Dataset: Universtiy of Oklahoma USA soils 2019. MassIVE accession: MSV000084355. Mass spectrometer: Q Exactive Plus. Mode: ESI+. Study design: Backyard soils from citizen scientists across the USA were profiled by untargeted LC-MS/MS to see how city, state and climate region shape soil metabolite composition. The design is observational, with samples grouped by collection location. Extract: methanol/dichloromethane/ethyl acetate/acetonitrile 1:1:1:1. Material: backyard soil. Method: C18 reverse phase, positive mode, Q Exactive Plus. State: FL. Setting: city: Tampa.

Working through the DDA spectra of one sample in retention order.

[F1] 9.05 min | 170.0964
65.0392 1 C5H5+
92.0498 18 C6H6N+ (C6H6 lost)
93.0576 24 C6H7N+•
133.0759 1
143.0847 1
153.0698 2 C12H9+ (NH3 lost)
170.0962 100 C12H12N+ (precursor)
Interpretation: The ion is C12H12N+. Likely class: Benzene and substituted derivatives. (p = 1.00)

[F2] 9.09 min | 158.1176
56.0501 23 C3H6N+
57.0705 20 C4H9+
58.0655 5 C3H8N+
69.0704 8 C5H9+ (C3H7NO2 lost)
70.0657 7 C4H8N+ (C4H8O2 lost)
86.0968 51 C5H12N+ (C3H4O2 lost)
87.0558 8
99.0558 5
102.0550 25 C4H8NO2+ (C4H8 lost)
102.0917 45 C5H12NO+ (C3H4O lost)
112.0765 5 C6H10NO+ (C2H6O lost)
112.1122 100 C7H14N+ (CH2O2 lost)
158.1172 27 C8H16NO2+ (precursor)
Interpretation: Likely formula C8H15NO2 ([M+H]+, ion C8H16NO2+). (p = 0.93)

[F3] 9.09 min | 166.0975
83.0608 6 C4H7N2+ (C4H5NO lost)
84.0449 7 C4H6NO+ (C4H6N2 lost)
107.0605 3
120.0813 5
124.0870 100 C6H10N3+ (C2H2O lost)
125.0710 8 C6H9N2O+ (C2H3N lost)
125.0821 17
148.0866 4
149.0704 4
149.0903 3
166.0971 40 C8H12N3O+ (precursor)
Interpretation: Likely formula C8H11N3O ([M+H]+, ion C8H12N3O+). (p = 0.88).
Candidates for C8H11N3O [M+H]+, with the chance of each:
0.09 N-(2,5-dimethylpyrimidin-4-yl)acetamide, CC(=O)Nc1nc(C)ncc1C (in silico)
0.04 CC(=O)Nc1cnc(C)nc1C (in silico)
0.04 CC(=O)Nc1nc(C)cnc1C (in silico)
0.83 none of these

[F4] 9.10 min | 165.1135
59.0611 14 C2H7N2+
66.0345 20 C4H4N+ (C4H9N3 lost)
83.0608 92 C4H7N2+ (C4H6N2 lost)
107.0606 76 C6H7N2+ (C2H6N2 lost)
122.0711 2
123.0919 6 C7H11N2+ (CH2N2 lost)
124.0870 43 C6H10N3+ (C2H3N lost)
148.0867 91 C8H10N3+ (NH3 lost)
165.1135 100 C8H13N4+ (precursor)
Interpretation: The ion is C8H13N4+. (p = 1.00)

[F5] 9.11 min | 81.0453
54.0346 100 C3H4N+ (HCN lost)
55.0050 3
79.0548 6
81.0452 88 C4H5N2+ (precursor)
Interpretation: Likely formula C4H4N2 ([M+H]+, ion C4H5N2+). (p = 0.96).
Candidates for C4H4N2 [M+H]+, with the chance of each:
0.21 Pyrimidine, c1cncnc1
0.16 Pyrazine, c1cnccn1
0.06 Pyridazine, c1ccnnc1
0.57 none of these

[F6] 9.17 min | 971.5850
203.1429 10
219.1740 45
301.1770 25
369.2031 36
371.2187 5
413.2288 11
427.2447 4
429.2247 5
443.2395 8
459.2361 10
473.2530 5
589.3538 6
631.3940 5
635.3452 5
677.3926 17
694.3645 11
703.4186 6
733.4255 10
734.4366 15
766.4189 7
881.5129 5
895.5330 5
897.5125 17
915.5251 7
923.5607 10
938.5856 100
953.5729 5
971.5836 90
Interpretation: Unknown.

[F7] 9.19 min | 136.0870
68.0500 7 C4H6N+ (C3H4N2 lost)
91.0546 19
95.0607 20 C5H7N2+ (C2H3N lost)
95.8614 3
96.0685 21
109.0109 7
109.0762 62 C6H9N2+ (HCN lost)
118.0649 4
119.0606 6 C7H7N2+ (NH3 lost)
121.0884 5
136.0866 100 C7H10N3+ (precursor)
Interpretation: The ion is C7H10N3+. (p = 1.00)

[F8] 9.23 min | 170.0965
65.0392 1 C5H5+
70.8999 1
92.0498 18 C6H6N+ (C6H6 lost)
93.0576 27 C6H7N+•
133.0759 1
152.0617 1
153.0702 2 C12H9+ (NH3 lost)
170.0962 100 C12H12N+ (precursor)
Interpretation: The ion is C12H12N+. Likely class: Benzene and substituted derivatives. (p = 1.00)
